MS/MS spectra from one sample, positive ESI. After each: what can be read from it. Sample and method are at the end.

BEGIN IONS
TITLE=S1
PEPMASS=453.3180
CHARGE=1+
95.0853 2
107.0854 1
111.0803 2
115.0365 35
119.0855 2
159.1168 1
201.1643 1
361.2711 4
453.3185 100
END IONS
C24H46NaO6+; most likely C24H46O6 as [M+Na]+. No structure assigned. RT 6.5 min.
Peak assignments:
- 453.3185 precursor
- 361.2711 C21H38NaO3+
- 119.0855 C9H11+
- 115.0365 C3H8NaO3+
- 111.0803 C7H11O+
- 95.0853 C7H11+

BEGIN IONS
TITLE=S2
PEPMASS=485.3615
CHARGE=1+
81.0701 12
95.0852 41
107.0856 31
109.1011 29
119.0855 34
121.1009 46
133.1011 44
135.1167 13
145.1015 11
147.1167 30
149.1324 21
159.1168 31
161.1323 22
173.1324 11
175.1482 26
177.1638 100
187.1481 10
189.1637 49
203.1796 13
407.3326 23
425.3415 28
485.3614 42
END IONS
The ion is C31H49O4+. Class: Prenol lipids. RT 6.5 min.
Peak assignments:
- 485.3614 precursor
- 425.3415 C29H45O2+
- 407.3326 C29H43O+
- 203.1796 C15H23+
- 189.1637 C14H21+
- 187.1481 C14H19+
- 177.1638 C13H21+
- 175.1482 C13H19+
- 173.1324 C13H17+
- 161.1323 C12H17+
- 159.1168 C12H15+
- 149.1324 C11H17+
- 147.1167 C11H15+
- 145.1015 C11H13+
- 135.1167 C10H15+
- 133.1011 C10H13+
- 121.1009 C9H13+
- 119.0855 C9H11+
- 109.1011 C8H13+
- 107.0856 C8H11+
- 95.0852 C7H11+
- 81.0701 C6H9+

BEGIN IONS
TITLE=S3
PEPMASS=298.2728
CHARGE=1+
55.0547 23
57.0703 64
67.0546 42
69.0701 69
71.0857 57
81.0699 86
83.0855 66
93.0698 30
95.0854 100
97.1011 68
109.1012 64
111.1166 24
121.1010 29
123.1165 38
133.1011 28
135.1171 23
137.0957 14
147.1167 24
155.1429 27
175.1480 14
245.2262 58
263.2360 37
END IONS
The ion is C18H36NO2+. RT 6.6 min.
Peak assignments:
- 263.2360 C18H31O+
- 245.2262 C18H29+
- 155.1429 C10H19O+
- 147.1167 C11H15+
- 137.0957 C9H13O+
- 135.1171 C10H15+
- 133.1011 C10H13+
- 123.1165 C9H15+
- 121.1010 C9H13+
- 111.1166 C8H15+
- 109.1012 C8H13+
- 97.1011 C7H13+
- 95.0854 C7H11+
- 93.0698 C7H9+
- 83.0855 C6H11+
- 81.0699 C6H9+
- 71.0857 C5H11+
- 69.0701 C5H9+
- 67.0546 C5H7+
- 57.0703 C4H9+
- 55.0547 C4H7+

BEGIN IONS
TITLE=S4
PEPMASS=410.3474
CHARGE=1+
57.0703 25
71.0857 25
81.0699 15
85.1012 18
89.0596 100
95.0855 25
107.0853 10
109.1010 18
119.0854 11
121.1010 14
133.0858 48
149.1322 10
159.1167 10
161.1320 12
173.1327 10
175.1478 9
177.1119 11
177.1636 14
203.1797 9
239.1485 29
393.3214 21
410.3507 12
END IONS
C21H48NO6+; most likely C21H44O6 as [M+NH4]+. No structure assigned. Class: Organooxygen compounds. RT 6.7 min.
Ranked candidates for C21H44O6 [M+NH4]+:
- 2-[2-[2-[2-(2-undecoxyethoxy)ethoxy]ethoxy]ethoxy]ethanol, CCCCCCCCCCCOCCOCCOCCOCCOCCO: 21%
- CCCCCCCCCC(C)OCCOCCOCCOCCOCCO: 13%
- none of these: 66%
Peak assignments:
- 410.3507 precursor
- 393.3214 C21H45O6+
- 239.1485 C10H23O6+
- 203.1797 C15H23+
- 177.1636 C13H21+
- 175.1478 C13H19+
- 173.1327 C13H17+
- 161.1320 C12H17+
- 159.1167 C12H15+
- 149.1322 C11H17+
- 121.1010 C9H13+
- 119.0854 C9H11+
- 109.1010 C8H13+
- 107.0853 C8H11+
- 95.0855 C7H11+
- 85.1012 C6H13+
- 81.0699 C6H9+
- 71.0857 C5H11+
- 57.0703 C4H9+

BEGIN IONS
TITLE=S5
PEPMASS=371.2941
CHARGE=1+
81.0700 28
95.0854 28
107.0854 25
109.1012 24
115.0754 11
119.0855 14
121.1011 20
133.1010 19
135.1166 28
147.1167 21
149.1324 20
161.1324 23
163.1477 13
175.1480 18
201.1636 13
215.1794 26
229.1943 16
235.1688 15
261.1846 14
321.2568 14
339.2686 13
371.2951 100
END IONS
The ion is C25H39O2+. Class: Steroids and steroid derivatives. RT 6.7 min.
Peak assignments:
- 371.2951 precursor
- 339.2686 C24H35O+
- 321.2568 C24H33+
- 261.1846 C17H25O2+
- 235.1688 C15H23O2+
- 229.1943 C17H25+
- 215.1794 C16H23+
- 201.1636 C15H21+
- 175.1480 C13H19+
- 163.1477 C12H19+
- 161.1324 C12H17+
- 149.1324 C11H17+
- 147.1167 C11H15+
- 135.1166 C10H15+
- 133.1010 C10H13+
- 121.1011 C9H13+
- 119.0855 C9H11+
- 115.0754 C6H11O2+
- 109.1012 C8H13+
- 107.0854 C8H11+
- 95.0854 C7H11+
- 81.0700 C6H9+

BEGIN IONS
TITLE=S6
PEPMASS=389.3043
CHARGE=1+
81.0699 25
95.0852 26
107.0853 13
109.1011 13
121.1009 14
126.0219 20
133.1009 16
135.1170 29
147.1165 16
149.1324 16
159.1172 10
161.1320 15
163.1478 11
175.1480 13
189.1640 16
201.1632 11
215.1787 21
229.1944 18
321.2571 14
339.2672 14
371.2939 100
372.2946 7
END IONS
The ion is C25H41O3+. RT 6.7 min.
Peak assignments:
- 371.2939 C25H39O2+
- 339.2672 C24H35O+
- 321.2571 C24H33+
- 229.1944 C17H25+
- 215.1787 C16H23+
- 201.1632 C15H21+
- 189.1640 C14H21+
- 175.1480 C13H19+
- 163.1478 C12H19+
- 161.1320 C12H17+
- 159.1172 C12H15+
- 149.1324 C11H17+
- 147.1165 C11H15+
- 135.1170 C10H15+
- 133.1009 C10H13+
- 121.1009 C9H13+
- 109.1011 C8H13+
- 107.0853 C8H11+
- 95.0852 C7H11+
- 81.0699 C6H9+

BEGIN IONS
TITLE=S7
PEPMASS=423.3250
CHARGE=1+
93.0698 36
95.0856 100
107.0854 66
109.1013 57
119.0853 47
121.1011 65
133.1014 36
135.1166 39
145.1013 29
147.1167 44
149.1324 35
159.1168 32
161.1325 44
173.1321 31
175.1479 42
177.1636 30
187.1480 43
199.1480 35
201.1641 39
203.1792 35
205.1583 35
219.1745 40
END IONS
The ion is C29H43O2+. RT 6.7 min.
Peak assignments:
- 219.1745 C15H23O+
- 205.1583 C14H21O+
- 203.1792 C15H23+
- 201.1641 C15H21+
- 199.1480 C15H19+
- 187.1480 C14H19+
- 177.1636 C13H21+
- 175.1479 C13H19+
- 173.1321 C13H17+
- 161.1325 C12H17+
- 159.1168 C12H15+
- 149.1324 C11H17+
- 147.1167 C11H15+
- 145.1013 C11H13+
- 135.1166 C10H15+
- 133.1014 C10H13+
- 121.1011 C9H13+
- 119.0853 C9H11+
- 109.1013 C8H13+
- 107.0854 C8H11+
- 95.0856 C7H11+
- 93.0698 C7H9+

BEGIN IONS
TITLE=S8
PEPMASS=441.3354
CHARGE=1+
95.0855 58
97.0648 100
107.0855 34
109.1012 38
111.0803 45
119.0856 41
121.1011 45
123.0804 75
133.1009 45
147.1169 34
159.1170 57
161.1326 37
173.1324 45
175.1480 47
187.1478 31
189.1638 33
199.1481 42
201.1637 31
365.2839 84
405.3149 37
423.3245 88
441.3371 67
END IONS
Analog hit: Alisol B 23-acetate | CC(=O)OC(CC(C)C1=C2CC(O)C3C4(C)CCC(=O)C(C)(C)C4CCC3(C)C2(C)CC1)C1OC1(C)C | [M+H-H2O]+ | delta -56.0262 | -C3H4O. Ion formula C29H45O3+. The formula is firmer than the structure. RT 6.8 min.
Peak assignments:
- 441.3371 precursor
- 365.2839 C26H37O+
- 201.1637 C15H21+
- 199.1481 C15H19+
- 189.1638 C14H21+
- 187.1478 C14H19+
- 175.1480 C13H19+
- 173.1324 C13H17+
- 161.1326 C12H17+
- 159.1170 C12H15+
- 147.1169 C11H15+
- 133.1009 C10H13+
- 123.0804 C8H11O+
- 121.1011 C9H13+
- 119.0856 C9H11+
- 109.1012 C8H13+
- 107.0855 C8H11+
- 97.0648 C6H9O+
- 95.0855 C7H11+

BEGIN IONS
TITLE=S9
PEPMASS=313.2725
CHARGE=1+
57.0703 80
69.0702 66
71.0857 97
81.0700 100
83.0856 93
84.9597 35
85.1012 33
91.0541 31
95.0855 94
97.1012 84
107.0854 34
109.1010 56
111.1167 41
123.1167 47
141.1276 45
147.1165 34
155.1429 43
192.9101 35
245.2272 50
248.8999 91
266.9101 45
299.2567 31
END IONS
The ion is C19H37O3+. Class: Fatty Acyls. RT 6.8 min.
Peak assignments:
- 299.2567 C18H35O3+
- 245.2272 C18H29+
- 155.1429 C10H19O+
- 147.1165 C11H15+
- 141.1276 C9H17O+
- 123.1167 C9H15+
- 111.1167 C8H15+
- 109.1010 C8H13+
- 107.0854 C8H11+
- 97.1012 C7H13+
- 95.0855 C7H11+
- 91.0541 C7H7+
- 85.1012 C6H13+
- 83.0856 C6H11+
- 81.0700 C6H9+
- 71.0857 C5H11+
- 69.0702 C5H9+
- 57.0703 C4H9+

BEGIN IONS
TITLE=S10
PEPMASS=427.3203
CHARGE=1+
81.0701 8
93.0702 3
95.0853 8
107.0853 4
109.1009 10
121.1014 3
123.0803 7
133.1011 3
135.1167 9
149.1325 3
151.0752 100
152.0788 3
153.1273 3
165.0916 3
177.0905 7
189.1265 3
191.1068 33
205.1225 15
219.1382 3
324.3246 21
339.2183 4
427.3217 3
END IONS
The ion is C28H43O3+. Class: Prenol lipids. RT 6.9 min.
Ranked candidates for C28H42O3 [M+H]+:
- 13'-Hydroxy-gamma-tocotrienol, CC(=CCCC(C)=CCCC(C)=CCCC1(C)CCc2cc(O)c(C)c(C)c2O1)CO: 13%
- CC(=CCCC1(C)CCc2cc(O)c(C)c(C)c2O1)CCC=C(C)CCC(=O)C(C)C (in silico): 3%
- none of these: 84%
Peak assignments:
- 427.3217 precursor
- 205.1225 C13H17O2+
- 191.1068 C12H15O2+
- 177.0905 C11H13O2+
- 151.0752 C9H11O2+
- 135.1167 C10H15+
- 123.0803 C8H11O+
- 109.1009 C8H13+
- 95.0853 C7H11+
- 81.0701 C6H9+

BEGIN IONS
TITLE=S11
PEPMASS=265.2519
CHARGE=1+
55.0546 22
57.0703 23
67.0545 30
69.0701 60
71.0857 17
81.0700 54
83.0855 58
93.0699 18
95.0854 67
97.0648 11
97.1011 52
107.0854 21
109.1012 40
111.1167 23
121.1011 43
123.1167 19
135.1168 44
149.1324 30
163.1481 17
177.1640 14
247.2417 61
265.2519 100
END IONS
The ion is C18H33O+. Class: Fatty Acyls. RT 6.9 min.
Peak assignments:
- 265.2519 precursor
- 247.2417 C18H31+
- 177.1640 C13H21+
- 163.1481 C12H19+
- 149.1324 C11H17+
- 135.1168 C10H15+
- 123.1167 C9H15+
- 121.1011 C9H13+
- 111.1167 C8H15+
- 109.1012 C8H13+
- 107.0854 C8H11+
- 97.1011 C7H13+
- 97.0648 C6H9O+
- 95.0854 C7H11+
- 93.0699 C7H9+
- 83.0855 C6H11+
- 81.0700 C6H9+
- 71.0857 C5H11+
- 69.0701 C5H9+
- 67.0545 C5H7+
- 57.0703 C4H9+
- 55.0546 C4H7+

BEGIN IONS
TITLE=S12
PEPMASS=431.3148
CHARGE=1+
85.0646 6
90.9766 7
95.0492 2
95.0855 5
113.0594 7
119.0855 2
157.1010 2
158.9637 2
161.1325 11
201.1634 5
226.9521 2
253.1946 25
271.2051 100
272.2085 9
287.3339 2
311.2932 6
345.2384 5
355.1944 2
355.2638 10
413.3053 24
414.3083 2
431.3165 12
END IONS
The ion is C27H43O4+. Class: Steroids and steroid derivatives. RT 6.9 min.
Peak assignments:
- 431.3165 precursor
- 413.3053 C27H41O3+
- 355.2638 C24H35O2+
- 311.2932 C20H39O2+
- 271.2051 C19H27O+
- 253.1946 C19H25+
- 201.1634 C15H21+
- 161.1325 C12H17+
- 113.0594 C6H9O2+
- 95.0855 C7H11+
- 85.0646 C5H9O+

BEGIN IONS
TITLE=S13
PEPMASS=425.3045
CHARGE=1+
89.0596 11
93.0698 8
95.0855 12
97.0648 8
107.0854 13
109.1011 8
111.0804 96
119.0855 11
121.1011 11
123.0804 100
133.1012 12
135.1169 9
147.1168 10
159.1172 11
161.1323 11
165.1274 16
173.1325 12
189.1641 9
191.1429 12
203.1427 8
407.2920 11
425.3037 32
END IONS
The ion is C28H41O3+. RT 6.9 min.
Peak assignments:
- 425.3037 precursor
- 203.1427 C14H19O+
- 191.1429 C13H19O+
- 189.1641 C14H21+
- 173.1325 C13H17+
- 165.1274 C11H17O+
- 161.1323 C12H17+
- 159.1172 C12H15+
- 147.1168 C11H15+
- 135.1169 C10H15+
- 133.1012 C10H13+
- 123.0804 C8H11O+
- 121.1011 C9H13+
- 119.0855 C9H11+
- 111.0804 C7H11O+
- 109.1011 C8H13+
- 107.0854 C8H11+
- 97.0648 C6H9O+
- 95.0855 C7H11+
- 93.0698 C7H9+

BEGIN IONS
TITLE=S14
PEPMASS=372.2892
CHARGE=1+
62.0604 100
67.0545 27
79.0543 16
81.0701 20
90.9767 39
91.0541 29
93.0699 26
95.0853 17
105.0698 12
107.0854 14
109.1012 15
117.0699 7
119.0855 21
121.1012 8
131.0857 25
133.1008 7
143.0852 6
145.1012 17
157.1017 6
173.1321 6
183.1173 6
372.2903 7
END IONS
Lipid: NAE 22:6 (C24H37NO2, [M+H]+). RT 6.9 min.
Peak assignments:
- 372.2903 precursor
- 183.1173 C14H15+
- 173.1321 C13H17+
- 157.1017 C12H13+
- 145.1012 C11H13+
- 143.0852 C11H11+
- 133.1008 C10H13+
- 131.0857 C10H11+
- 121.1012 C9H13+
- 119.0855 C9H11+
- 117.0699 C9H9+
- 109.1012 C8H13+
- 107.0854 C8H11+
- 105.0698 C8H9+
- 95.0853 C7H11+
- 93.0699 C7H9+
- 91.0541 C7H7+
- 81.0701 C6H9+
- 79.0543 C6H7+
- 67.0545 C5H7+
- 62.0604 C2H8NO+

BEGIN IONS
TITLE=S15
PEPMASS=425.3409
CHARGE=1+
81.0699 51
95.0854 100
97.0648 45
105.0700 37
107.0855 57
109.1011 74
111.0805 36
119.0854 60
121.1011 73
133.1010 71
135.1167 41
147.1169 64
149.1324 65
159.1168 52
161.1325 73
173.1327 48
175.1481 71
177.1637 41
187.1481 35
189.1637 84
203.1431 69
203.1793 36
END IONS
The ion is C29H45O2+. RT 6.9 min.
Peak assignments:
- 203.1793 C15H23+
- 203.1431 C14H19O+
- 189.1637 C14H21+
- 187.1481 C14H19+
- 177.1637 C13H21+
- 175.1481 C13H19+
- 173.1327 C13H17+
- 161.1325 C12H17+
- 159.1168 C12H15+
- 149.1324 C11H17+
- 147.1169 C11H15+
- 135.1167 C10H15+
- 133.1010 C10H13+
- 121.1011 C9H13+
- 119.0854 C9H11+
- 111.0805 C7H11O+
- 109.1011 C8H13+
- 107.0855 C8H11+
- 105.0700 C8H9+
- 97.0648 C6H9O+
- 95.0854 C7H11+
- 81.0699 C6H9+

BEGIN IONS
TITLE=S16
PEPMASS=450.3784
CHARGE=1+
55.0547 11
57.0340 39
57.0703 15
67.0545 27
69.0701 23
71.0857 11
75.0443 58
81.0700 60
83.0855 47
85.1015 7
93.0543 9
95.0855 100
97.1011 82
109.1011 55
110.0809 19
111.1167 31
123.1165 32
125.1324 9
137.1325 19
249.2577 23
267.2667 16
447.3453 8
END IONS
C24H52NO6+; most likely C24H48O6 as [M+NH4]+. No structure assigned. Class: Fatty Acyls. RT 6.9 min.
Peak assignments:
- 137.1325 C10H17+
- 125.1324 C9H17+
- 123.1165 C9H15+
- 111.1167 C8H15+
- 109.1011 C8H13+
- 97.1011 C7H13+
- 95.0855 C7H11+
- 93.0543 C3H9O3+
- 85.1015 C6H13+
- 83.0855 C6H11+
- 81.0700 C6H9+
- 75.0443 C3H7O2+
- 71.0857 C5H11+
- 69.0701 C5H9+
- 67.0545 C5H7+
- 57.0703 C4H9+
- 57.0340 C3H5O+
- 55.0547 C4H7+

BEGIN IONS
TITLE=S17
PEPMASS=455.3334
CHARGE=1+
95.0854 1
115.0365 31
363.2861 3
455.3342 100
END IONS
C24H48NaO6+; most likely C24H48O6 as [M+Na]+. No structure assigned. RT 7.0 min.
Peak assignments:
- 455.3342 precursor
- 363.2861 C21H40NaO3+
- 115.0365 C3H8NaO3+

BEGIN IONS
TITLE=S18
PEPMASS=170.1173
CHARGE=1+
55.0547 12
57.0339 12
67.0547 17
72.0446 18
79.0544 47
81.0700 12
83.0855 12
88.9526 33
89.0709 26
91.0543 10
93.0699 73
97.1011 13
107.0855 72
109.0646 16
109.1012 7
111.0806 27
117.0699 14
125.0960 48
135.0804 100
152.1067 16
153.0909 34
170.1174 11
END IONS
The ion is C9H16NO2+. RT 7.0 min.
Peak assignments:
- 170.1174 precursor
- 153.0909 C9H13O2+
- 152.1067 C9H14NO+
- 135.0804 C9H11O+
- 125.0960 C8H13O+
- 117.0699 C9H9+
- 111.0806 C7H11O+
- 109.1012 C8H13+
- 109.0646 C7H9O+
- 107.0855 C8H11+
- 97.1011 C7H13+
- 93.0699 C7H9+
- 91.0543 C7H7+
- 83.0855 C6H11+
- 81.0700 C6H9+
- 79.0544 C6H7+
- 72.0446 C3H6NO+
- 67.0547 C5H7+
- 57.0339 C3H5O+
- 55.0547 C4H7+

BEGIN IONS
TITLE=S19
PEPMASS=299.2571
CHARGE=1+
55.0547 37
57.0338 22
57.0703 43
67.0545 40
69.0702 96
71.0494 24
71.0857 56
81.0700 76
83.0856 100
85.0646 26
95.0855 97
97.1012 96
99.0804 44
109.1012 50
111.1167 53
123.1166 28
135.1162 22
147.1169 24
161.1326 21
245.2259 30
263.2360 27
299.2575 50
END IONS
The ion is C18H35O3+. RT 7.0 min.
Peak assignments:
- 299.2575 precursor
- 263.2360 C18H31O+
- 245.2259 C18H29+
- 161.1326 C12H17+
- 147.1169 C11H15+
- 135.1162 C10H15+
- 123.1166 C9H15+
- 111.1167 C8H15+
- 109.1012 C8H13+
- 99.0804 C6H11O+
- 97.1012 C7H13+
- 95.0855 C7H11+
- 85.0646 C5H9O+
- 83.0856 C6H11+
- 81.0700 C6H9+
- 71.0857 C5H11+
- 71.0494 C4H7O+
- 69.0702 C5H9+
- 67.0545 C5H7+
- 57.0703 C4H9+
- 57.0338 C3H5O+
- 55.0547 C4H7+

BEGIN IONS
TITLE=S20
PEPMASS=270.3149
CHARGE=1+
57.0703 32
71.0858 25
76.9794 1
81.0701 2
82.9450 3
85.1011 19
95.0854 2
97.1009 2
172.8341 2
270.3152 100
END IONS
The ion is C18H40N+. Class: Organonitrogen compounds. RT 7.0 min.
Peak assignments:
- 270.3152 precursor
- 97.1009 C7H13+
- 85.1011 C6H13+
- 71.0858 C5H11+
- 57.0703 C4H9+

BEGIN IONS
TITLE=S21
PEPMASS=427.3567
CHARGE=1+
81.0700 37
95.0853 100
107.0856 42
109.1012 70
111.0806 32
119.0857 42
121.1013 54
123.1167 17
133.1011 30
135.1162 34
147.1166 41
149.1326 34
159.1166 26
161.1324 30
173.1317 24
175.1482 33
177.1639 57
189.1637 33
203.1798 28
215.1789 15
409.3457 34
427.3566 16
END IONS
The ion is C29H47O2+. RT 7.1 min.
Peak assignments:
- 427.3566 precursor
- 409.3457 C29H45O+
- 215.1789 C16H23+
- 203.1798 C15H23+
- 189.1637 C14H21+
- 177.1639 C13H21+
- 175.1482 C13H19+
- 173.1317 C13H17+
- 161.1324 C12H17+
- 159.1166 C12H15+
- 149.1326 C11H17+
- 147.1166 C11H15+
- 135.1162 C10H15+
- 133.1011 C10H13+
- 123.1167 C9H15+
- 121.1013 C9H13+
- 119.0857 C9H11+
- 111.0806 C7H11O+
- 109.1012 C8H13+
- 107.0856 C8H11+
- 95.0853 C7H11+
- 81.0700 C6H9+

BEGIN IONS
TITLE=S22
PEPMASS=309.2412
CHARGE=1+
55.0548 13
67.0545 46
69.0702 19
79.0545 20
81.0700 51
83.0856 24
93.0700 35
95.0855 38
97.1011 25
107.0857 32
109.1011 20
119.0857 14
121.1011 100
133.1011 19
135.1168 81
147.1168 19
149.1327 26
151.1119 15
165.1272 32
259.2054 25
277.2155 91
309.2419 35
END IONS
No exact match. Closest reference: FA 18:1;O methyl ester ([M+H-H2O]+ 295.2632), shifted by +13.9793 (+O -H2). That gives C19H33O3+. Suggests CH2 oxidized to a carbonyl. Treat the relationship as a lead only. RT 7.1 min.
Peak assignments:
- 309.2419 precursor
- 277.2155 C18H29O2+
- 259.2054 C18H27O+
- 165.1272 C11H17O+
- 151.1119 C10H15O+
- 149.1327 C11H17+
- 147.1168 C11H15+
- 135.1168 C10H15+
- 133.1011 C10H13+
- 121.1011 C9H13+
- 119.0857 C9H11+
- 109.1011 C8H13+
- 107.0857 C8H11+
- 97.1011 C7H13+
- 95.0855 C7H11+
- 93.0700 C7H9+
- 83.0856 C6H11+
- 81.0700 C6H9+
- 79.0545 C6H7+
- 69.0702 C5H9+
- 67.0545 C5H7+
- 55.0548 C4H7+

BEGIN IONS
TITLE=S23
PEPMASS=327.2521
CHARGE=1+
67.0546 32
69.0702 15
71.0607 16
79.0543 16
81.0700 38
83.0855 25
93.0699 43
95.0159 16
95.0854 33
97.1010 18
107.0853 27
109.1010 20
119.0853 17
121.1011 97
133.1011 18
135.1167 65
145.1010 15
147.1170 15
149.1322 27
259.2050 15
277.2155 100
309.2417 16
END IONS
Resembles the [M+H-H2O]+ spectrum of FA 18:1;O methyl ester (m/z 295.2632); the precursor differs by +O2. Ion formula C19H35O4+. Treat the relationship as a lead only. RT 7.1 min.
Peak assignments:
- 277.2155 C18H29O2+
- 149.1322 C11H17+
- 147.1170 C11H15+
- 135.1167 C10H15+
- 133.1011 C10H13+
- 121.1011 C9H13+
- 119.0853 C9H11+
- 109.1010 C8H13+
- 107.0853 C8H11+
- 97.1010 C7H13+
- 95.0854 C7H11+
- 93.0699 C7H9+
- 83.0855 C6H11+
- 81.0700 C6H9+
- 79.0543 C6H7+
- 69.0702 C5H9+
- 67.0546 C5H7+

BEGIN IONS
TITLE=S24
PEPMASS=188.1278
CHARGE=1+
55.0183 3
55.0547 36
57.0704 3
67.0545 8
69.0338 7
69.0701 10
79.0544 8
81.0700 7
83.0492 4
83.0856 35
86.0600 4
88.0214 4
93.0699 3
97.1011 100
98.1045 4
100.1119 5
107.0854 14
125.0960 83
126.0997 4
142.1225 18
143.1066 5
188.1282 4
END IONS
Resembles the [M+H]+ spectrum of Azelaic acid (O=C(O)CCCCCCCC(=O)O, m/z 189.1121); the precursor differs by +HN -O. Ion C9H18NO3+, neutral C9H17NO3. Most simply O replaced by NH (such as acid to amide), position undetermined. RT 7.1 min.
Peak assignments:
- 188.1282 precursor
- 143.1066 C8H15O2+
- 142.1225 C8H16NO+
- 125.0960 C8H13O+
- 107.0854 C8H11+
- 100.1119 C6H14N+
- 97.1011 C7H13+
- 93.0699 C7H9+
- 86.0600 C4H8NO+
- 83.0856 C6H11+
- 83.0492 C5H7O+
- 81.0700 C6H9+
- 79.0544 C6H7+
- 69.0701 C5H9+
- 69.0338 C4H5O+
- 67.0545 C5H7+
- 55.0547 C4H7+
- 55.0183 C3H3O+

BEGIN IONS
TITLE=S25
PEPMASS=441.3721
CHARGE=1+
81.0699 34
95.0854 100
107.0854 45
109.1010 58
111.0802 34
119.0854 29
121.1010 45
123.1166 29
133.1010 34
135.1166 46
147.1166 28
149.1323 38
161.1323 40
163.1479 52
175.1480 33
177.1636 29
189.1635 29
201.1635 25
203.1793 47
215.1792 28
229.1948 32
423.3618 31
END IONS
The ion is C30H49O2+. Class: Prenol lipids. RT 7.1 min.
Peak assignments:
- 423.3618 C30H47O+
- 229.1948 C17H25+
- 215.1792 C16H23+
- 203.1793 C15H23+
- 201.1635 C15H21+
- 189.1635 C14H21+
- 177.1636 C13H21+
- 175.1480 C13H19+
- 163.1479 C12H19+
- 161.1323 C12H17+
- 149.1323 C11H17+
- 147.1166 C11H15+
- 135.1166 C10H15+
- 133.1010 C10H13+
- 123.1166 C9H15+
- 121.1010 C9H13+
- 119.0854 C9H11+
- 111.0802 C7H11O+
- 109.1010 C8H13+
- 107.0854 C8H11+
- 95.0854 C7H11+
- 81.0699 C6H9+

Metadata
Sample origin: Mus musculus
Instrument: Q Exactive
Preparation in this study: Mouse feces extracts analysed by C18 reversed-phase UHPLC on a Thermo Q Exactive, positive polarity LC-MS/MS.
Material: feces
Medium: normal chow diet
Genotype: wild type
Project: SEED - Fpr1
